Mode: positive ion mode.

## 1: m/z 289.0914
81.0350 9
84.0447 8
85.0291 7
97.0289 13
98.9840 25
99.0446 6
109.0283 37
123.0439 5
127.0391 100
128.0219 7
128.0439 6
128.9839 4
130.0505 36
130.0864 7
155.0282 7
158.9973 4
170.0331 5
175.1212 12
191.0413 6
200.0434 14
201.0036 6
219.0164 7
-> Composition C12H17O8+; not identified further. Retention time: 0.3 min.

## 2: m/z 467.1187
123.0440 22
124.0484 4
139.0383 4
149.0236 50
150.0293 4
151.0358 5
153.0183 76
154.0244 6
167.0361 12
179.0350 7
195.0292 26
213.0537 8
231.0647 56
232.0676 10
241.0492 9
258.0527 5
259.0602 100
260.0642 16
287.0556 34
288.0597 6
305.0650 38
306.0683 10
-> [M+H]+ of C21H22O12: Taxifolin 7-glucoside, O=C1c2c(O)cc(OC3OC(CO)C(O)C(O)C3O)cc2OC(c2ccc(O)c(O)c2)C1O, or an isomer much like it. Class: Flavonoids. Retention time: 1.9 min.
Possible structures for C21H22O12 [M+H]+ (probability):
9% Taxifolin 7-glucoside, O=C1c2c(O)cc(OC3OC(CO)C(O)C(O)C3O)cc2OC(c2ccc(O)c(O)c2)C1O
5% Taxifolin-3-glucoside, O=C1c2c(O)cc(O)cc2OC(c2ccc(O)c(O)c2)C1OC1OC(CO)C(O)C(O)C1O
4% O=C1c2c(O)cc(O)cc2OC(c2ccc(O)c(OC3OC(CO)C(O)C(O)C3O)c2)C1O
82% none of these

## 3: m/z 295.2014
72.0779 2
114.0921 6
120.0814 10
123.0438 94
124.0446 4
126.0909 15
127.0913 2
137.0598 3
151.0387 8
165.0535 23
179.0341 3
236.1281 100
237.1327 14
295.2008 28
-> Composition C16H27N2O3+; not identified further. Retention time: 0.6 min.
Possible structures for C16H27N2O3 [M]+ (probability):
12% C[N+](C)(C)CCCCNC(=O)CCc1ccc(O)c(O)c1 (in silico)
88% none of these

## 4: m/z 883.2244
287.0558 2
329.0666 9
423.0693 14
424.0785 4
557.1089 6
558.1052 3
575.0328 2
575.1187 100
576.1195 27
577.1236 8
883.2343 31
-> Unassigned. Retention time: 2.6 min.

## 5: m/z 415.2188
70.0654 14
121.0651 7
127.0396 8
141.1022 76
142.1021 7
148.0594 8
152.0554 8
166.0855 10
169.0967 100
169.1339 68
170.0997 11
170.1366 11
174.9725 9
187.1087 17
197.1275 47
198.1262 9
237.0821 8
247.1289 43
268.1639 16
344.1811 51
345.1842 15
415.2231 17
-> Ion C18H31N4O7+, likely [M+H]+ of C18H30N4O7; structure open. Class: Polypeptides. Retention time: 0.5 min.
Possible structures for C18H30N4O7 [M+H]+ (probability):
16% CC(N)C(=O)N1CCCC1C(=O)NC(C(=O)NC(CCC(=O)O)C(=O)O)C(C)C (in silico)
84% none of these

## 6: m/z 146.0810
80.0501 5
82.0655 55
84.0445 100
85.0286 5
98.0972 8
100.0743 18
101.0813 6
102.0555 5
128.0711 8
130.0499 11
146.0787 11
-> Composition C6H12NO3+; not identified further. Class: Carboxylic acids and derivatives. Retention time: 0.3 min.

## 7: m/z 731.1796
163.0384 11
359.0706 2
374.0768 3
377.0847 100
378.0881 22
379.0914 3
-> Composition C32H36NaO18+; not identified further. Class: Organooxygen compounds. Retention time: 2.2 min.

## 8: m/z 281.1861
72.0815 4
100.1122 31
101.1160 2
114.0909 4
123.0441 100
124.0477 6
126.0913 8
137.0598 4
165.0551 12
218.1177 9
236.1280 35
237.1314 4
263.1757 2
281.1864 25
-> Ion C15H25N2O3+, likely [M+H]+ of C15H24N2O3; structure open. Class: Phenols. Retention time: 0.6 min.

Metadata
Source given for the study: food metagenome
Instrument: maXis
Food type: Fig_raw
Method: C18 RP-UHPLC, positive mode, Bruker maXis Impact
Extract: ethanol
Material: fig
Setting: food
Project: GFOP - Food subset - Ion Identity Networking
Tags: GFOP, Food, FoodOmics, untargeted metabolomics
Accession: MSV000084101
